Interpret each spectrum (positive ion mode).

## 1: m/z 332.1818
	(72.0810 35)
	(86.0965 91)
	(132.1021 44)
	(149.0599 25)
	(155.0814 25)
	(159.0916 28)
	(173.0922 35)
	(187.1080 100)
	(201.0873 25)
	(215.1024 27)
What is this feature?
Ion C14H26N3O6+, likely [M+H]+ of C14H25N3O6; structure open. (p = 0.96). Retention 1.0 min.
Fragment ions: 215.1024 = C9H15N2O4+; 201.0873 = C8H13N2O4+; 187.1080 = C8H15N2O3+; 173.0922 = C7H13N2O3+; 159.0916 = C10H11N2+; 155.0814 = C7H11N2O2+; 149.0599 = C9H9O2+; 132.1021 = C6H14NO2+; 86.0965 = C5H12N+; 72.0810 = C4H10N+

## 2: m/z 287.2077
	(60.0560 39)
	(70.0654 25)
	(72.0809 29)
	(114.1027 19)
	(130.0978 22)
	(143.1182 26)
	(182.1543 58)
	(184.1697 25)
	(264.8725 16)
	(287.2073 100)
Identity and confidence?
Ion C13H27N4O3+, likely [M+H]+ of C13H26N4O3; structure open. (p = 0.85). Retention 1.1 min.
Fragment ions: 287.2073 = precursor; 184.1697 = C11H22NO+; 182.1543 = C11H20NO+; 143.1182 = C7H15N2O+; 130.0978 = C5H12N3O+; 114.1027 = C5H12N3+; 72.0809 = C4H10N+; 70.0654 = C4H8N+

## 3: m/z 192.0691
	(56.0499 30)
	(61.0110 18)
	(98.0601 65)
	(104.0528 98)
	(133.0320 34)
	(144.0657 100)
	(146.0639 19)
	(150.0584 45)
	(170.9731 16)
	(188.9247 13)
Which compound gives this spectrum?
[M+H]+, C7H13NO3S, CSCCC(NC(C)=O)C(=O)O, N-acetyl-dl-methionine [level 2] Ambiguous: CCCC(=O)NC(CS)C(=O)O fits too. Retention 1.1 min.
Fragment ions: 150.0584 = C5H12NO2S+ loss of C2H2O; 146.0639 = C6H12NOS+ loss of CH2O2; 144.0657 = C6H10NO3+ loss of CH4S; 133.0320 = C5H9O2S+ loss of C2H5NO; 104.0528 = C4H10NS+ loss of C3H4O3; 98.0601 = C5H8NO+ loss of C2H6O2S; 61.0110 = C2H5S+; 56.0499 = C3H6N+

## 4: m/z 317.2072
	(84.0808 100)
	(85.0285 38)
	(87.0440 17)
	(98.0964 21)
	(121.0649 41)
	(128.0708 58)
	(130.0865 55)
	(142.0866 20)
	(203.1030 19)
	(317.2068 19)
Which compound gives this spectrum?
Ion C15H29N2O5+, likely [M+H]+ of C15H28N2O5; structure open. (p = 0.82). Retention 1.2 min.
Fragment ions: 317.2068 = precursor; 203.1030 = C8H15N2O4+; 142.0866 = C7H12NO2+; 130.0865 = C6H12NO2+; 128.0708 = C6H10NO2+; 121.0649 = C8H9O+; 98.0964 = C6H12N+; 87.0440 = C4H7O2+; 85.0285 = C4H5O2+; 84.0808 = C5H10N+

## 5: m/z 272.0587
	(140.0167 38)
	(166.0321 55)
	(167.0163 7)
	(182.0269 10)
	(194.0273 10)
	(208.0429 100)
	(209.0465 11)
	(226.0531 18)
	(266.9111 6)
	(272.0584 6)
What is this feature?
Ion C11H14NO5S+, likely [M+H]+ of C11H13NO5S; structure open. (p = 0.98). Retention 1.4 min.
Ranked candidates for C11H13NO5S [M+H]+: CC(=O)Nc1ccc(O)c(SCC(O)C(=O)O)c1 (in silico): 22%; something else: 78%
Fragment ions: 272.0584 = precursor; 226.0531 = C10H12NO3S+ loss of CH2O2; 208.0429 = C10H10NO2S+ loss of CH2O2 + H2O; 194.0273 = C9H8NO2S+ loss of C2H6O3; 182.0269 = C8H8NO2S+ loss of C3H6O3; 167.0163 = C8H7O2S+; 166.0321 = C8H8NOS+; 140.0167 = C6H6NOS+

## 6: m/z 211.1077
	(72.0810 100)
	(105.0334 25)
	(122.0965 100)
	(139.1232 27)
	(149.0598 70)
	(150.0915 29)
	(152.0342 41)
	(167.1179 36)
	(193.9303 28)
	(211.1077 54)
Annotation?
Ion C10H15N2O3+, likely [M+H]+ of C10H14N2O3; structure open. (p = 0.87). Retention 1.5 min.
Ranked candidates for C10H14N2O3 [M+H]+: NCCCCn1c(C=O)ccc1C(=O)O (in silico): 12%; something else: 88%
Fragment ions: 211.1077 = precursor; 167.1179 = C9H15N2O+ loss of CO2; 152.0342 = C7H6NO3+ loss of C3H9N; 150.0915 = C9H12NO+ loss of CH3NO2; 149.0598 = C9H9O2+ loss of CH6N2O; 139.1232 = C8H15N2+ loss of C2O3; 122.0965 = C8H12N+ loss of C2H3NO3; 105.0334 = C7H5O+; 72.0810 = C4H10N+

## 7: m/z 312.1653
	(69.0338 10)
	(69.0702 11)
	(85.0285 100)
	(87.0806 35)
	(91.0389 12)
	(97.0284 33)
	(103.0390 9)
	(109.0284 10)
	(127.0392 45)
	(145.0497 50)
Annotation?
Ion C12H26NO8+, likely [M+NH4]+ of C12H22O8; structure open. (p = 0.97). Retention 1.7 min.
Fragment ions: 145.0497 = C6H9O4+; 127.0392 = C6H7O3+; 109.0284 = C6H5O2+; 103.0390 = C4H7O3+; 97.0284 = C5H5O2+; 91.0389 = C3H7O3+; 87.0806 = C5H11O+; 85.0285 = C4H5O2+; 69.0702 = C5H9+; 69.0338 = C4H5O+

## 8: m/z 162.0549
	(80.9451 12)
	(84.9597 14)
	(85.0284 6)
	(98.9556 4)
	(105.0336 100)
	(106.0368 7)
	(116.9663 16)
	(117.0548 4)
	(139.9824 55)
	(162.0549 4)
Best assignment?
Ion formula C9H8NO2+; adduct and structure open. (p = 0.93). Retention 1.7 min.
Ranked candidates: Hippuric acid, O=C(O)CNC(=O)c1ccccc1 as [M+H-H2O]+: 45%; 2-phenyloxazol-5(4H)-one, O=C1CN=C(c2ccccc2)O1 as [M+H]+: 6%; something else: 49%
Fragment ions: 162.0549 = precursor; 105.0336 = C7H5O+ loss of C2H3NO; 85.0284 = C4H5O2+ loss of C5H3N

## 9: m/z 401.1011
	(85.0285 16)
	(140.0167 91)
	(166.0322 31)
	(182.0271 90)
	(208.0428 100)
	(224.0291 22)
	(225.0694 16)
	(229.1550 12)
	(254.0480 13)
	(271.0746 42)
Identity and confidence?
Ion C16H21N2O8S+, likely [M+H]+ of C16H20N2O8S; structure open. (p = 0.95). Retention 1.8 min.
Fragment ions: 271.0746 = C11H15N2O4S+; 254.0480 = C11H12NO4S+; 225.0694 = C10H13N2O2S+; 224.0291 = C14H8OS+•; 208.0428 = C10H10NO2S+; 182.0271 = C8H8NO2S+; 166.0322 = C8H8NOS+; 140.0167 = C6H6NOS+; 85.0285 = C4H5O2+

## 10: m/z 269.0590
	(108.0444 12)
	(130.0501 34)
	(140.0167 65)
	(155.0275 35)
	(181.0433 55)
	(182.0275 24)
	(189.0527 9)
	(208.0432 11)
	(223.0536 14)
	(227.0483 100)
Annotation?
Ion C11H13N2O4S+, likely [M+H]+ of C11H12N2O4S; structure open. Likely class: Carboxylic acids and derivatives. (p = 0.81). Retention 1.9 min.
Fragment ions: 227.0483 = C9H11N2O3S+ loss of C2H2O; 223.0536 = C10H11N2O2S+ loss of CH2O2; 208.0432 = C10H10NO2S+ loss of CH3NO2; 182.0275 = C8H8NO2S+ loss of C3H5NO2; 181.0433 = C8H9N2OS+ loss of C3H4O3; 155.0275 = C6H7N2OS+; 140.0167 = C6H6NOS+; 130.0501 = C5H8NO3+; 108.0444 = C6H6NO+

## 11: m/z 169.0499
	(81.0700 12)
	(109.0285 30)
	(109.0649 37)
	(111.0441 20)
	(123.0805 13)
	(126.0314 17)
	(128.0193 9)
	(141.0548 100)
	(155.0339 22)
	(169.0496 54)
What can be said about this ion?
Ion C8H9O4+, likely [M+H]+ of C8H8O4; structure open. (p = 0.95). Retention 2.0 min.
Ranked candidates for C8H8O4 [M+H]+: 2,6-Dimethoxyquinone, COC1=CC(=O)C=C(OC)C1=O: 25%; 2,5-Dimethoxy-1,4-benzoquinone, COC1=CC(=O)C(OC)=CC1=O: 19%; 2,3-Dimethoxy-1,4-benzoquinone, COC1=C(OC)C(=O)C=CC1=O: 7%; 4,5-dimethoxycyclohexa-3,5-diene-1,2-dione, COC1=CC(=O)C(=O)C=C1OC: 4%; 3,5-dimethoxycyclohexa-3,5-diene-1,2-dione, COC1=CC(=O)C(=O)C(OC)=C1: 3%; something else: 42%
Fragment ions: 169.0496 = precursor; 155.0339 = C7H7O4+ loss of CH2; 141.0548 = C7H9O3+ loss of CO; 126.0314 = C6H6O3+•; 111.0441 = C6H7O2+ loss of C2H2O2; 109.0285 = C6H5O2+ loss of C2H4O2; 81.0700 = C6H9+ loss of C2O4

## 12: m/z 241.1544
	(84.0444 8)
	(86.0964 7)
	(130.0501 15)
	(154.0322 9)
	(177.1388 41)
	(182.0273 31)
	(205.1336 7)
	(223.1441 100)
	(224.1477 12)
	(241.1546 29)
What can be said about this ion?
Ion formula C12H21N2O3+; adduct and structure open. (p = 0.99). Retention 2.0 min.
Fragment ions: 241.1546 = precursor; 223.1441 = C12H19N2O2+ loss of H2O; 205.1336 = C12H17N2O+ loss of 2 H2O; 177.1388 = C11H17N2+ loss of CH2O2 + H2O; 130.0501 = C5H8NO3+; 86.0964 = C5H12N+; 84.0444 = C4H6NO+
